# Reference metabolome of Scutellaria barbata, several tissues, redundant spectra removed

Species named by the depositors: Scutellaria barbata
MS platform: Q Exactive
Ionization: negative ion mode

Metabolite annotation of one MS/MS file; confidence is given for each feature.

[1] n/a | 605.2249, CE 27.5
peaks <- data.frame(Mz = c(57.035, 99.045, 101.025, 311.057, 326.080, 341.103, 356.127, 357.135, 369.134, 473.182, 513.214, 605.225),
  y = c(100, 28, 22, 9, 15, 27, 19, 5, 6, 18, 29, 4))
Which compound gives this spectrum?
Ion C30H37O13-, likely [M-H]- of C30H38O13; structure open. Confidence 0.96.
Peak assignments: 605.225 precursor; 513.214 C28H33O9- (loss of C2H4O4); 473.182 C25H29O9-; 369.134 C21H21O6-; 357.135 C20H21O6-; 356.127 C20H20O6-•; 341.103 C19H17O6-; 326.080 C18H14O6-•; 311.057 C17H11O6-; 101.025 C4H5O3-; 99.045 C5H7O2-; 57.035 C3H5O-

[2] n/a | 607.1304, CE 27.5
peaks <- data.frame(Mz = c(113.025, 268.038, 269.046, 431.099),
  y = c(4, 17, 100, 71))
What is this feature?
Ion C27H27O16-, likely [M-H]- of C27H28O16; structure open. Confidence 0.97.
Peak assignments: 431.099 C21H19O10-; 269.046 C15H9O5-; 268.038 C15H8O5-•; 113.025 C5H5O3-

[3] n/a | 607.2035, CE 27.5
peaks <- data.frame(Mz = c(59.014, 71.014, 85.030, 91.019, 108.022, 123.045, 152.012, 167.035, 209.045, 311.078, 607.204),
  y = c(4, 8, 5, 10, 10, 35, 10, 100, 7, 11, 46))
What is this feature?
Ion C29H35O14-, likely [M-H]- of C29H36O14; structure open. Confidence 0.90.
Peak assignments: 607.204 precursor; 311.078 C14H15O8-; 209.045 C10H9O5-; 167.035 C8H7O4-; 123.045 C7H7O2-; 108.022 C6H4O2-•; 85.030 C4H5O2-; 71.014 C3H3O2-; 59.014 C2H3O2-

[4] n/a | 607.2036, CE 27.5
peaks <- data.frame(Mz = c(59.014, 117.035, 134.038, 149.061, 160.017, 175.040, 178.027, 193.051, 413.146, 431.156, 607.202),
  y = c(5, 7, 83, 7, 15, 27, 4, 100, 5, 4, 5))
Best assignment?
Ion C29H35O14-, likely [M-H]- of C29H36O14; structure open. Confidence 0.99.
Peak assignments: 607.202 precursor; 431.156 C19H27O11-; 413.146 C19H25O10-; 193.051 C10H9O4-; 175.040 C10H7O3-; 149.061 C9H9O2-; 134.038 C8H6O2-•; 117.035 C8H5O-; 59.014 C2H3O2-

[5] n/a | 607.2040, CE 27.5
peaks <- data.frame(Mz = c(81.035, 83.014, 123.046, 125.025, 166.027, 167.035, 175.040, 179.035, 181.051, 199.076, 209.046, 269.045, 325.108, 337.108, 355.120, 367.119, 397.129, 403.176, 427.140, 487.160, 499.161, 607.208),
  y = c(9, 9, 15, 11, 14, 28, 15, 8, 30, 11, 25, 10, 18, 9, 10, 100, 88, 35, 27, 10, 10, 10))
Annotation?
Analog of 1-[2,4,6-Trihydroxy-3,5-bis(beta-D-glucopyranosyl)phenyl]-3-phenyl-1-propanone (O=C(CCc1ccccc1)c1c(O)c(C2OC(CO)C(O)C(O)C2O)c(O)c(C2OC(CO)C(O)C(O)C2O)c1O); mass difference +26.0157, +C2H2. (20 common, 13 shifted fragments) Likely C29H36O14, observed as [M-H]-. Reads as C2H2 more (two carbons and a double bond). The formula is firmer than the structure.
Peak assignments: 607.208 precursor; 499.161 C26H27O10-; 487.160 C25H27O10-; 427.140 C23H23O8-; 397.129 C22H21O7-; 367.119 C21H19O6-; 355.120 C20H19O6-; 337.108 C20H17O5-; 325.108 C19H17O5-; 209.046 C10H9O5-; 199.076 C13H11O2-; 181.051 C9H9O4-; 179.035 C9H7O4-; 167.035 C8H7O4-; 166.027 C8H6O4-•; 125.025 C6H5O3-; 123.046 C7H7O2-; 83.014 C4H3O2-; 81.035 C5H5O-

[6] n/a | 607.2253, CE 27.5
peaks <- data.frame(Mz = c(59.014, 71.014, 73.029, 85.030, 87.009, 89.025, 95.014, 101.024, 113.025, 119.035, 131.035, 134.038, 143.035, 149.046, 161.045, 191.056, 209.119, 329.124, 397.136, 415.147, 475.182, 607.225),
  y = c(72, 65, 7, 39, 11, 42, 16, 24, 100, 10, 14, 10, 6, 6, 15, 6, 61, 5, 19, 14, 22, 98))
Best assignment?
Ion C26H39O16-, likely [M-H]- of C26H40O16; structure open. Confidence 0.99.
Peak assignments: 607.225 precursor; 475.182 C21H31O12-; 415.147 C15H27O13-; 397.136 C15H25O12-; 329.124 C15H21O8-; 209.119 C12H17O3-; 191.056 C7H11O6-; 161.045 C6H9O5-; 149.046 C5H9O5-; 143.035 C6H7O4-; 134.038 C8H6O2-•; 131.035 C5H7O4-; 119.035 C4H7O4-; 113.025 C5H5O3-; 101.024 C4H5O3-; 95.014 C5H3O2-; 89.025 C3H5O3-; 87.009 C3H3O3-; 85.030 C4H5O2-; 73.029 C3H5O2-; 71.014 C3H3O2-; 59.014 C2H3O2-

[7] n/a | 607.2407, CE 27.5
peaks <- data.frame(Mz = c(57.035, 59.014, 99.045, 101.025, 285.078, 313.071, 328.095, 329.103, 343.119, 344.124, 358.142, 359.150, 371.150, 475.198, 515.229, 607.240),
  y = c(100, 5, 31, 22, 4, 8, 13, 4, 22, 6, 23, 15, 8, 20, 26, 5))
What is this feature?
Ion C30H39O13-, likely [M-H]- of C30H40O13; structure open. Confidence 0.94.
Peak assignments: 607.240 precursor; 515.229 C28H35O9- (loss of C2H4O4); 475.198 C25H31O9-; 371.150 C21H23O6-; 359.150 C20H23O6-; 358.142 C20H22O6-•; 343.119 C19H19O6-; 329.103 C18H17O6-; 328.095 C18H16O6-•; 313.071 C17H13O6-; 285.078 C16H13O5-; 101.025 C4H5O3-; 99.045 C5H7O2-; 59.014 C2H3O2-; 57.035 C3H5O-

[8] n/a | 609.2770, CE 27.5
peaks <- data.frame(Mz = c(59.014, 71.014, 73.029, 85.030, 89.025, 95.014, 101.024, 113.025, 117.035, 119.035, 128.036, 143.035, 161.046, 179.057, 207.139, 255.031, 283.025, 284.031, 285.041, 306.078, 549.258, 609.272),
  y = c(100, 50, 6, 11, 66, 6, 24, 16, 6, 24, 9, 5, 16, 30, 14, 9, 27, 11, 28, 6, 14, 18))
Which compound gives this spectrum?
Composition C27H45O15-; not identified further. Confidence 0.95.
Peak assignments: 609.272 precursor; 549.258 C25H41O13- (loss of C2H4O2); 285.041 C15H9O6-; 207.139 C13H19O2-; 179.057 C6H11O6-; 161.046 C6H9O5-; 143.035 C6H7O4-; 119.035 C4H7O4-; 117.035 C8H5O-; 113.025 C5H5O3-; 101.024 C4H5O3-; 95.014 C5H3O2-; 89.025 C3H5O3-; 85.030 C4H5O2-; 73.029 C3H5O2-; 71.014 C3H3O2-; 59.014 C2H3O2-

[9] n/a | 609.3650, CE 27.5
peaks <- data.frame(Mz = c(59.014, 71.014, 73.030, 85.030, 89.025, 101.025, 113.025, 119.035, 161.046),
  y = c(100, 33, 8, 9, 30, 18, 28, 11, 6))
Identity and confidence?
Composition C33H53O10-; not identified further. Confidence 0.98.
Peak assignments: 161.046 C6H9O5-; 119.035 C4H7O4-; 113.025 C5H5O3-; 101.025 C4H5O3-; 89.025 C3H5O3-; 85.030 C4H5O2-; 73.030 C3H5O2-; 71.014 C3H3O2-; 59.014 C2H3O2-

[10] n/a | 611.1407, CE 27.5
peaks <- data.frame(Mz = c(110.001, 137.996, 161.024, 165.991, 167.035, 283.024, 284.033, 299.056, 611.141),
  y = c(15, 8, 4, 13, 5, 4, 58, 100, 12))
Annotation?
Ion C30H27O14-, likely [M-H]- of C30H28O14; structure open. Confidence 0.87.
Chance of each structure for C30H28O14 [M-H]-: COc1cc(C(=O)OCC2OC(Oc3cc4occ(-c5ccc(O)cc5)c(=O)c4c(O)c3OC)C(O)C(O)C2O)ccc1O: 14%; none of these: 86%
Peak assignments: 611.141 precursor; 299.056 C16H11O6-; 284.033 C15H8O6-•; 167.035 C8H7O4-; 161.024 C9H5O3-

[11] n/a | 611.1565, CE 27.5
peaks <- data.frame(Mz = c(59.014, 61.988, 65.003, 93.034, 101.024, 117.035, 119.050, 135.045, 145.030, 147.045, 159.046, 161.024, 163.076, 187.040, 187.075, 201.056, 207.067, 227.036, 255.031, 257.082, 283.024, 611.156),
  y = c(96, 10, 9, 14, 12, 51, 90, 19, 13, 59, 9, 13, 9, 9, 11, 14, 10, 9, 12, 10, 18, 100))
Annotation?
Ion C34H27O11-, likely [M-H]- of C34H28O11; structure open. Confidence 0.93.
Peak assignments: 611.156 precursor; 257.082 C15H13O4-; 227.036 C13H7O4-; 207.067 C11H11O4-; 201.056 C12H9O3-; 187.040 C11H7O3-; 163.076 C10H11O2-; 161.024 C9H5O3-; 159.046 C10H7O2-; 147.045 C9H7O2-; 145.030 C9H5O2-; 135.045 C8H7O2-; 119.050 C8H7O-; 117.035 C8H5O-; 101.024 C4H5O3-; 93.034 C6H5O-; 65.003 C4HO-; 59.014 C2H3O2-

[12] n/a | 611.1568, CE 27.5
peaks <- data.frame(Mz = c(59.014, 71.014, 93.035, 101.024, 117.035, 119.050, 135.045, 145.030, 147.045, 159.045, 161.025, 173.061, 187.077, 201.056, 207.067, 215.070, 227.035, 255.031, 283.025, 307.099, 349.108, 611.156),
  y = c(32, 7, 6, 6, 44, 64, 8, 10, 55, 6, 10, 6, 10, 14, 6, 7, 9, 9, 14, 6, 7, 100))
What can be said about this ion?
Ion C34H27O11-, likely [M-H]- of C34H28O11; structure open. Confidence 0.93.
Peak assignments: 611.156 precursor; 349.108 C21H17O5-; 307.099 C19H15O4-; 227.035 C13H7O4-; 207.067 C11H11O4-; 201.056 C12H9O3-; 187.077 C12H11O2-; 173.061 C11H9O2-; 161.025 C9H5O3-; 159.045 C10H7O2-; 147.045 C9H7O2-; 145.030 C9H5O2-; 135.045 C8H7O2-; 119.050 C8H7O-; 117.035 C8H5O-; 101.024 C4H5O3-; 93.035 C6H5O-; 71.014 C3H3O2-; 59.014 C2H3O2-

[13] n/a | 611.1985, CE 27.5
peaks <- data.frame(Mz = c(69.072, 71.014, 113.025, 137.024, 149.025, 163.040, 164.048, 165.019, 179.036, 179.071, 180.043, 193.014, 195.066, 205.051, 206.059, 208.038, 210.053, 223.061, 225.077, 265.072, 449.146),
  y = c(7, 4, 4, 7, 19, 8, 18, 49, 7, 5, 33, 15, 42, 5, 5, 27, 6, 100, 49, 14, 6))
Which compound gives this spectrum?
Ion C28H35O15-, likely [M-H]- of C28H36O15; structure open. Confidence 0.98.
Peak assignments: 449.146 C22H25O10-; 265.072 C13H13O6-; 225.077 C11H13O5-; 223.061 C11H11O5-; 208.038 C10H8O5-•; 205.051 C11H9O4-; 195.066 C10H11O4-; 193.014 C9H5O5-; 180.043 C9H8O4-•; 179.071 C10H11O3-; 179.036 C9H7O4-; 165.019 C8H5O4-; 164.048 C9H8O3-•; 163.040 C9H7O3-; 149.025 C8H5O3-; 137.024 C7H5O3-; 113.025 C5H5O3-; 71.014 C3H3O2-; 69.072 C5H9-

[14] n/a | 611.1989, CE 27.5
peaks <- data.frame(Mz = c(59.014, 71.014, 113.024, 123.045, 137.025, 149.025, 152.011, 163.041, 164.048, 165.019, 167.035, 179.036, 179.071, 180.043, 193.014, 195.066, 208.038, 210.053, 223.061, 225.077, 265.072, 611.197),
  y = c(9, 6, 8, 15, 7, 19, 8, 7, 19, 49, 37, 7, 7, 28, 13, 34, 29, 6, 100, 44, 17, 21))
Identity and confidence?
Ion C28H35O15-, likely [M-H]- of C28H36O15; structure open. Confidence 0.97.
Peak assignments: 611.197 precursor; 265.072 C13H13O6-; 225.077 C11H13O5-; 223.061 C11H11O5-; 208.038 C10H8O5-•; 195.066 C10H11O4-; 193.014 C9H5O5-; 180.043 C9H8O4-•; 179.071 C10H11O3-; 179.036 C9H7O4-; 167.035 C8H7O4-; 165.019 C8H5O4-; 164.048 C9H8O3-•; 163.041 C9H7O3-; 149.025 C8H5O3-; 137.025 C7H5O3-; 123.045 C7H7O2-; 113.024 C5H5O3-; 71.014 C3H3O2-; 59.014 C2H3O2-

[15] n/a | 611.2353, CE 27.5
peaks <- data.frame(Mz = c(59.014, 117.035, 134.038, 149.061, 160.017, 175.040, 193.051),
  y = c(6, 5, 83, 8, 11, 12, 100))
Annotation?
Ion C29H39O14-, likely [M-H]- of C29H40O14; structure open. Confidence 0.94.
Peak assignments: 193.051 C10H9O4-; 175.040 C10H7O3-; 149.061 C9H9O2-; 134.038 C8H6O2-•; 117.035 C8H5O-; 59.014 C2H3O2-

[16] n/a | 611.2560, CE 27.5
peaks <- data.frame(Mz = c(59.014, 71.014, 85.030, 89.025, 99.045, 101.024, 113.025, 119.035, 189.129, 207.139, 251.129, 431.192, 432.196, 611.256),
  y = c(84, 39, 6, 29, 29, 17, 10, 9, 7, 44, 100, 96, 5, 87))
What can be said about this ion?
Ion C26H43O16-, likely [M-H]- of C26H44O16; structure open. Confidence 0.92.
Peak assignments: 611.256 precursor; 431.192 C20H31O10-; 251.129 C14H19O4-; 207.139 C13H19O2-; 189.129 C13H17O-; 119.035 C4H7O4-; 113.025 C5H5O3-; 101.024 C4H5O3-; 99.045 C5H7O2-; 89.025 C3H5O3-; 85.030 C4H5O2-; 71.014 C3H3O2-; 59.014 C2H3O2-

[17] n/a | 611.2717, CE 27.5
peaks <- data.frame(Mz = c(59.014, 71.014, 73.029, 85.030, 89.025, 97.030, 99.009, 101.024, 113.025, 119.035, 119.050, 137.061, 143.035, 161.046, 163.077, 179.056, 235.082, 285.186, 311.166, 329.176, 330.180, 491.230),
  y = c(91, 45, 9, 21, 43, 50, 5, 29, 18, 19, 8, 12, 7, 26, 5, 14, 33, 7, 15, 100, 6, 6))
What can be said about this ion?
Composition C30H43O13-; not identified further. Confidence 0.98.
Peak assignments: 491.230 C26H35O9-; 329.176 C20H25O4-; 311.166 C20H23O3-; 285.186 C19H25O2-; 235.082 C9H15O7-; 179.056 C6H11O6-; 163.077 C10H11O2-; 161.046 C6H9O5-; 143.035 C6H7O4-; 137.061 C8H9O2-; 119.050 C8H7O-; 119.035 C4H7O4-; 113.025 C5H5O3-; 101.024 C4H5O3-; 99.009 C4H3O3-; 97.030 C5H5O2-; 89.025 C3H5O3-; 85.030 C4H5O2-; 73.029 C3H5O2-; 71.014 C3H3O2-; 59.014 C2H3O2-

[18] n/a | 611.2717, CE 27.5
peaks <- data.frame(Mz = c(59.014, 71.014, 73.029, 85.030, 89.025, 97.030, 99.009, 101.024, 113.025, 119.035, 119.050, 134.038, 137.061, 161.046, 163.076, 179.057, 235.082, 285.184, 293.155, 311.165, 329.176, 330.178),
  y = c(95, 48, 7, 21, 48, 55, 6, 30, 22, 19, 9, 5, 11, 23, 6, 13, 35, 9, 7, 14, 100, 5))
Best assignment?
Composition C30H43O13-; not identified further. Confidence 0.98.
Peak assignments: 329.176 C20H25O4-; 311.165 C20H23O3-; 293.155 C20H21O2-; 235.082 C9H15O7-; 179.057 C6H11O6-; 163.076 C10H11O2-; 161.046 C6H9O5-; 137.061 C8H9O2-; 119.050 C8H7O-; 119.035 C4H7O4-; 113.025 C5H5O3-; 101.024 C4H5O3-; 99.009 C4H3O3-; 97.030 C5H5O2-; 89.025 C3H5O3-; 85.030 C4H5O2-; 73.029 C3H5O2-; 71.014 C3H3O2-; 59.014 C2H3O2-

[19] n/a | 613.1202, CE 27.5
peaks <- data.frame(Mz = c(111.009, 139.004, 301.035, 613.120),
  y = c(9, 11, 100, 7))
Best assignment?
Ion C29H25O15-, likely [M-H]- of C29H26O15; structure open. Likely class: Flavonoids. Confidence 0.99.
Peak assignments: 613.120 precursor; 301.035 C15H9O7-; 111.009 C5H3O3-

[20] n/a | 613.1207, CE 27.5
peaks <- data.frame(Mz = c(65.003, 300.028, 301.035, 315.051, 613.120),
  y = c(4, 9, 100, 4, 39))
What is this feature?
Ion C29H25O15-, likely [M-H]- of C29H26O15; structure open. Likely class: Flavonoids. Confidence 0.98.
Peak assignments: 613.120 precursor; 315.051 C16H11O7-; 301.035 C15H9O7-; 65.003 C4HO-
